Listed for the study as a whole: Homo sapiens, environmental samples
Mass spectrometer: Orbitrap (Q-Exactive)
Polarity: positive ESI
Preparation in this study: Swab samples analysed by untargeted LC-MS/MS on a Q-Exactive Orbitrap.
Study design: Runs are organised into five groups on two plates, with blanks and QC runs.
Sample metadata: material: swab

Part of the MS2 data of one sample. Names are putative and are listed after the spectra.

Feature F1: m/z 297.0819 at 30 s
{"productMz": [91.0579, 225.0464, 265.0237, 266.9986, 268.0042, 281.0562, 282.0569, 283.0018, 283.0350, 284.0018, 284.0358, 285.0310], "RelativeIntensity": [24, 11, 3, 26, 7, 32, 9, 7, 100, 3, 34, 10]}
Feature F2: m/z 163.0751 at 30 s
{"productMz": [79.0555, 91.0555, 93.0709, 95.0508, 95.0869, 105.0338, 105.0713, 106.0375, 107.0859, 109.1026, 117.0714, 119.0872, 121.0651, 121.1029, 123.0819, 133.0300, 135.0453, 135.0822, 137.0615, 163.0754], "RelativeIntensity": [4, 5, 3, 4, 5, 100, 5, 8, 8, 4, 7, 8, 9, 5, 6, 4, 4, 7, 7, 34], "ann": ["", "", "", "", "", "C7H5O+ (loss of C3H6O)", "", "", "C8H11+ (loss of C2O2)", "", "", "", "C8H9O+ (loss of C2H2O)", "", "", "", "", "", "", "C10H11O2+ precursor"]}
Feature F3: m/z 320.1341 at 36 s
{"productMz": [85.0289, 86.0969, 97.0288, 99.0457, 109.0287, 125.0235, 127.0407, 141.0546, 142.0580, 145.0500, 157.0495, 158.0543, 173.1284, 201.1254, 259.1149, 260.1223, 281.0249], "RelativeIntensity": [31, 14, 11, 7, 60, 16, 11, 100, 12, 12, 24, 6, 16, 6, 21, 7, 3], "ann": ["C4H5O2+", "", "C5H5O2+", "", "C6H5O2+", "C6H5O3+", "", "C7H9O3+", "", "C6H9O4+", "C7H9O4+", "", "", "", "", "", ""]}
Feature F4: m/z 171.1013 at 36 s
{"productMz": [79.0548, 81.0340, 81.0704, 83.0497, 85.0290, 85.0654, 89.0714, 90.9037, 93.0713, 95.0496, 95.0859, 97.0652, 99.0445, 99.0808, 100.0761, 100.1124, 107.0871, 109.0650, 111.0444, 111.0807, 113.0600, 125.0598, 125.0962, 127.0759, 128.0231, 130.9666, 131.9300, 137.0599, 139.0391, 148.9771, 149.9403, 153.0183, 153.0547, 153.0909, 155.0701, 155.1067], "RelativeIntensity": [19, 18, 41, 32, 14, 16, 36, 15, 18, 100, 13, 38, 35, 31, 25, 13, 16, 46, 53, 58, 26, 66, 13, 29, 16, 21, 18, 14, 34, 47, 53, 17, 17, 59, 13, 16], "ann": ["C6H7+ (loss of C3H8O3)", "C5H5O+ (loss of C4H10O2)", "C6H9+ (loss of C3H6O3)", "C5H7O+ (loss of C4H8O2)", "C4H5O2+ (loss of C5H10O)", "C5H9O+ (loss of C4H6O2)", "", "", "", "C6H7O+ (loss of C3H8O2)", "C7H11+ (loss of C2H4O3)", "C6H9O+ (loss of C3H6O2)", "C5H7O2+ (loss of C4H8O)", "C6H11O+ (loss of C3H4O2)", "", "", "", "C7H9O+ (loss of C2H6O2)", "C6H7O2+ (loss of C3H8O)", "C7H11O+ (loss of C2H4O2)", "C6H9O2+ (loss of C3H6O)", "C7H9O2+ (loss of C2H6O)", "C8H13O+ (loss of CH2O2)", "C7H11O2+ (loss of C2H4O)", "", "", "", "C8H9O2+ (loss of CH6O)", "", "", "", "", "", "C9H13O2+ (loss of H2O)", "C8H11O3+ (loss of CH4)", ""]}
Feature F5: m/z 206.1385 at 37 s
{"productMz": [76.0763, 77.0795, 81.0704, 85.0290, 85.0653, 91.0546, 95.0496, 102.0553, 103.0757, 113.0599, 120.0810, 125.0597, 126.0437, 128.0233, 146.0601, 170.1174, 171.0651, 188.1280, 189.1306, 206.1383], "RelativeIntensity": [100, 5, 4, 3, 7, 6, 9, 29, 8, 4, 11, 6, 5, 3, 5, 20, 12, 45, 6, 92], "ann": ["C3H10NO+", "", "", "", "C5H9O+", "", "C6H7O+", "C4H8NO2+", "C5H11O2+", "C6H9O2+ (loss of C3H11NO2)", "", "", "", "", "", "C9H16NO2+ (loss of 2 H2O)", "", "C9H18NO3+ (loss of H2O)", "", "C9H20NO4+ precursor"]}
Feature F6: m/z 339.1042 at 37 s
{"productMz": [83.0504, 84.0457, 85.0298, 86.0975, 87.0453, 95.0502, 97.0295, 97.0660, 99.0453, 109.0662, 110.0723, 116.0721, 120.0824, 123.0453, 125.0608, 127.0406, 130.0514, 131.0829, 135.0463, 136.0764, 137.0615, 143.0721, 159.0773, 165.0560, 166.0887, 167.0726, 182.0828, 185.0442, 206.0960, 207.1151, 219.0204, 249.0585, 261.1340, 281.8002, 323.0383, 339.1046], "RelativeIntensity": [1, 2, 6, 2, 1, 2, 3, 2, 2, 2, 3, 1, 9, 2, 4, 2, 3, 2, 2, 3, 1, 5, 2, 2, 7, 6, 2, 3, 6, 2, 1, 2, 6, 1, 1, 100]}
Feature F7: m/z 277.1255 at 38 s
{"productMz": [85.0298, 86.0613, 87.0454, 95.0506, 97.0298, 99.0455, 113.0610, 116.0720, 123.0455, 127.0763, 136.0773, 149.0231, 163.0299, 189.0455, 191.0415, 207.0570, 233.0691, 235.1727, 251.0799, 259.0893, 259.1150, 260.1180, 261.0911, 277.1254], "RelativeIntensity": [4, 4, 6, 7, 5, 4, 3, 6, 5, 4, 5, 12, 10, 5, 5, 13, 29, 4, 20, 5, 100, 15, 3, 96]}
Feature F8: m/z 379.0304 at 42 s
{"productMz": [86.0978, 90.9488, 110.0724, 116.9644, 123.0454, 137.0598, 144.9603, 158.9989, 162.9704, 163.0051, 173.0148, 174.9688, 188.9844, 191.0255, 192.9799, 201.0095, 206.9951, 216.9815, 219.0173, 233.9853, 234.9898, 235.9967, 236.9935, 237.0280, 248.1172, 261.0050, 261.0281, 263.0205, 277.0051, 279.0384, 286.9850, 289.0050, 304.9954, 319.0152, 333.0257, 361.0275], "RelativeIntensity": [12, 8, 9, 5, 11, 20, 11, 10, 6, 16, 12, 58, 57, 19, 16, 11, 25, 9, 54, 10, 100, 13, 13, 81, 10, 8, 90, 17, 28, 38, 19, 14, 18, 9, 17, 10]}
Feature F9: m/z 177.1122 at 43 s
{"productMz": [81.0705, 95.0860, 97.0652, 98.0685, 119.0493, 123.0805, 141.0910, 142.0944], "RelativeIntensity": [7, 7, 100, 7, 9, 10, 80, 9], "ann": ["C6H9+ (loss of C2H8O4)", "C7H11+ (loss of CH6O4)", "C6H9O+ (loss of C2H8O3)", "", "", "C8H11O+ (loss of 3 H2O)", "C8H13O2+ (loss of 2 H2O)", ""]}
Feature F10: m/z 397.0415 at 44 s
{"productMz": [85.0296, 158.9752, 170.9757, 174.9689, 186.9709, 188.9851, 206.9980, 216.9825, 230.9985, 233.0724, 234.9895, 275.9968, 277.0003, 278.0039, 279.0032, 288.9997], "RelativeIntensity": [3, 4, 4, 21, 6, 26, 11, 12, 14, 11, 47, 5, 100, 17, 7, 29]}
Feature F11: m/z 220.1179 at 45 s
{"productMz": [85.0290, 87.0446, 90.0563, 91.0556, 93.0711, 95.0506, 95.0869, 97.0661, 101.0249, 109.0663, 111.0819, 121.0650, 123.0821, 125.0598, 127.0408, 129.0186, 130.0880, 133.0510, 139.0032, 139.0753, 141.0563, 141.0912, 143.0722, 149.0596, 157.0153, 157.0493, 157.0872, 167.0703, 176.1093, 185.0807, 186.0844, 191.0615, 202.1109, 203.0731, 203.0943, 220.1176], "RelativeIntensity": [12, 23, 9, 37, 9, 7, 7, 11, 8, 9, 10, 24, 8, 28, 8, 15, 7, 8, 11, 23, 7, 18, 27, 21, 10, 28, 5, 27, 22, 100, 13, 10, 7, 6, 20, 7], "ann": ["C4H5O2+", "C4H7O2+", "", "", "", "", "", "", "", "", "", "C8H9O+ (loss of CH9NO4)", "", "C7H9O2+ (loss of C2H9NO3)", "", "", "", "", "", "C8H11O2+ (loss of CH7NO3)", "", "C8H13O2+ (loss of CH5NO3)", "", "C9H9O2+ (loss of H9NO3)", "", "C7H9O4+ (loss of C2H9NO)", "", "C9H11O3+ (loss of 2 H2O + NH3)", "", "C9H13O4+ (loss of H2O + NH3)", "", "", "", "", "", "C9H18NO5+ precursor"]}
Feature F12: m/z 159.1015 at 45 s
{"productMz": [81.0704, 90.9481, 95.0860, 97.0652, 98.0685, 101.0237, 113.0600, 113.9639, 123.0806, 128.9508, 131.9743, 135.9453, 141.0546, 141.0909, 142.0946, 146.9612], "RelativeIntensity": [8, 4, 9, 100, 7, 8, 11, 13, 8, 8, 5, 4, 6, 44, 5, 5], "ann": ["C6H9+ (loss of C2H6O3)", "", "C7H11+ (loss of CH2O2 + H2O)", "C6H9O+ (loss of C2H6O2)", "", "C4H5O3+ (loss of C4H10)", "C6H9O2+ (loss of C2H6O)", "", "C8H11O+ (loss of 2 H2O)", "", "", "", "", "C8H13O2+ (loss of H2O)", "", ""]}
Feature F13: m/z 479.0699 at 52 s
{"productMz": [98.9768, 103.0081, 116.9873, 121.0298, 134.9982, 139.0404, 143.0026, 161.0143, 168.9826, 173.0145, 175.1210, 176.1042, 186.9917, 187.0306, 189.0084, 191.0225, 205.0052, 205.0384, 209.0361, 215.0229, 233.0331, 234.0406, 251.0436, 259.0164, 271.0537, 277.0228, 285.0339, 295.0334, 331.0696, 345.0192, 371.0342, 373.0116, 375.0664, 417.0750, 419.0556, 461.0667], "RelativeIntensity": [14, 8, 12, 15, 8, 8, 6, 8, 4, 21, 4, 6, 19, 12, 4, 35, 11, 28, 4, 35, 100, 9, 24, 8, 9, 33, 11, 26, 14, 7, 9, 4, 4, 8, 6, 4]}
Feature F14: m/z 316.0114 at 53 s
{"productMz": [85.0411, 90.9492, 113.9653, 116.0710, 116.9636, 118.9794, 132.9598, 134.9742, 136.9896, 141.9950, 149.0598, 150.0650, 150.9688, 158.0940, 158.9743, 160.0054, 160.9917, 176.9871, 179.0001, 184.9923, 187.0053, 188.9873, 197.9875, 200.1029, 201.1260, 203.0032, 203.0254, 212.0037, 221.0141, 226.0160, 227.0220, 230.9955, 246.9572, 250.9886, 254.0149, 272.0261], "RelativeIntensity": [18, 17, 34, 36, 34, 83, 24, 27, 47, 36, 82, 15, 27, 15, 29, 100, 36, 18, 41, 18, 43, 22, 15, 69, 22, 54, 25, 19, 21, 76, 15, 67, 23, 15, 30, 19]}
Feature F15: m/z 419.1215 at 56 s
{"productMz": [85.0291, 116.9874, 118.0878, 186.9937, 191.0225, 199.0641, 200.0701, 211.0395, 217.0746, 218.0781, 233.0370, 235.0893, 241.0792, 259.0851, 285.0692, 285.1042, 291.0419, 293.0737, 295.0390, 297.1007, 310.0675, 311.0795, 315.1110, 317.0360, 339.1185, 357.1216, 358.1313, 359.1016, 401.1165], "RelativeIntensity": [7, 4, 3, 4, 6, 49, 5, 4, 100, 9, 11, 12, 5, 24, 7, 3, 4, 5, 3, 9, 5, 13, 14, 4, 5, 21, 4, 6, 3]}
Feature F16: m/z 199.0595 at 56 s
{"productMz": [83.0497, 85.0289, 86.0606, 93.0703, 95.0496, 96.0528, 97.0288, 97.0652, 99.0444, 99.0809, 107.0870, 109.0650, 111.0456, 111.0807, 118.0465, 121.0648, 123.0442, 135.0822, 136.0755, 139.0753, 140.0467, 141.0525, 153.0910, 155.0701, 163.0754, 164.0727, 171.0855, 181.0498, 181.0855], "RelativeIntensity": [3, 5, 6, 6, 41, 3, 5, 5, 12, 4, 5, 6, 5, 5, 9, 4, 28, 9, 6, 13, 100, 8, 7, 26, 7, 13, 4, 7, 9], "ann": ["", "", "", "", "C6H7O+", "", "C5H5O2+", "C6H9O+", "", "", "", "", "", "", "", "C8H9O+ (loss of CH2O4)", "C7H7O2+ (loss of C2H4O3)", "", "", "", "C7H8O3+•", "", "", "C8H11O3+ (loss of CO2)", "", "", "", "C9H9O4+ (loss of H2O)", ""]}
Feature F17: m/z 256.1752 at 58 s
{"productMz": [89.0602, 90.0634, 123.1170, 133.0860, 134.0893, 151.0964, 177.1120, 195.1226, 239.1487, 240.1521], "RelativeIntensity": [100, 4, 7, 68, 6, 7, 10, 5, 77, 12], "ann": ["C4H9O2+ (piece *CCOCCO)", "", "C9H15+", "", "", "C6H15O4+ (piece *OCCOCCOCCO)", "C8H17O4+ (piece *CCOCCOCCOCCO)", "C8H19O5+ (piece *OCCOCCOCCOCCO)", "C10H23O6+ (loss of NH3)", ""]}
Feature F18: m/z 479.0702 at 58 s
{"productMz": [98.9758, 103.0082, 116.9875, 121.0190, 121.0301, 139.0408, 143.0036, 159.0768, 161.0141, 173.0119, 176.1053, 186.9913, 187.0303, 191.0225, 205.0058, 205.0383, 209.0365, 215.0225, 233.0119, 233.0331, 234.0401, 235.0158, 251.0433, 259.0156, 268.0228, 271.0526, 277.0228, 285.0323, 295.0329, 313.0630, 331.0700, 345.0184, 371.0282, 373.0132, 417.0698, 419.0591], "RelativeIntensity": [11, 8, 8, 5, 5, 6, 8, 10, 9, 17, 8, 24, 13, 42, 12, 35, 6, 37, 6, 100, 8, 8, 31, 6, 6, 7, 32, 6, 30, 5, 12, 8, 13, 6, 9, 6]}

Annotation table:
F1 (297.0819): No annotation.
F2 (163.0751): Composition C10H11O2+; not identified further.
Chance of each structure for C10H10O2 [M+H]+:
Benzoylacetone, CC(=O)CC(=O)c1ccccc1: 27%
Allyl benzoate, C=CCOC(=O)c1ccccc1: 7%
something else: 66%
F3 (320.1341): C13H22NO8+; most likely C13H18O8 as [M+NH4]+. No structure assigned.
Chance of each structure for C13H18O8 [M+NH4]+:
Methoxybenzenediol + O-Hex, COc1cc(O)ccc1OC1OC(CO)C(O)C(O)C1O: 26%
COc1cc(O)cc(OC2OC(CO)C(O)C(O)C2O)c1: 13%
Tachioside, COc1cc(OC2OC(CO)C(O)C(O)C2O)ccc1O: 12%
COc1ccc(O)c(OC2OC(CO)C(O)C(O)C2O)c1: 7%
COc1c(O)cccc1OC1OC(CO)C(O)C(O)C1O: 6%
something else: 36%
F4 (171.1013): Composition C9H15O3+; not identified further.
F5 (206.1385): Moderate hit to Dexpanthenol, CC(C)(CO)C(O)C(=O)NCCCO; C9H19NO4 as [M+H]+. The formula is firmer than the structure.
F6 (339.1042): No confident match or formula.
F7 (277.1255): Unknown.
F8 (379.0304): No confident match or formula.
F9 (177.1122): C8H17O4+; most likely C8H16O4 as [M+H]+. No structure assigned.
Chance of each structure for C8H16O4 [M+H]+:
CC(O)C1(O)CCC(O)OC1C (in silico): 18%
2,3-Dihydropyrenophorolic acid, CC(O)CCC(O)CCC(=O)O: 4%
something else: 78%
F10 (397.0415): No confident match or formula.
F11 (220.1179): C9H18NO5+; most likely C9H14O5 as [M+NH4]+. No structure assigned.
F12 (159.1015): C8H15O3+; most likely C8H14O3 as [M+H]+. No structure assigned.
F13 (479.0699): Not annotated.
F14 (316.0114): Not annotated.
F15 (419.1215): No annotation.
F16 (199.0595): [M+H]+ of C9H10O5. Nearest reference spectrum Syringic acid, COc1cc(C(=O)O)cc(OC)c1O; the fit is partial, so an isomer is as likely.
F17 (256.1752): [M+NH4]+ of C10H22O6: pentaethylene glycol, OCCOCCOCCOCCOCCO. Likely class: Organooxygen compounds.
Chance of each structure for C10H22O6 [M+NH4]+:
pentaethylene glycol, OCCOCCOCCOCCOCCO: 91%
something else: 9%
F18 (479.0702): Not annotated.
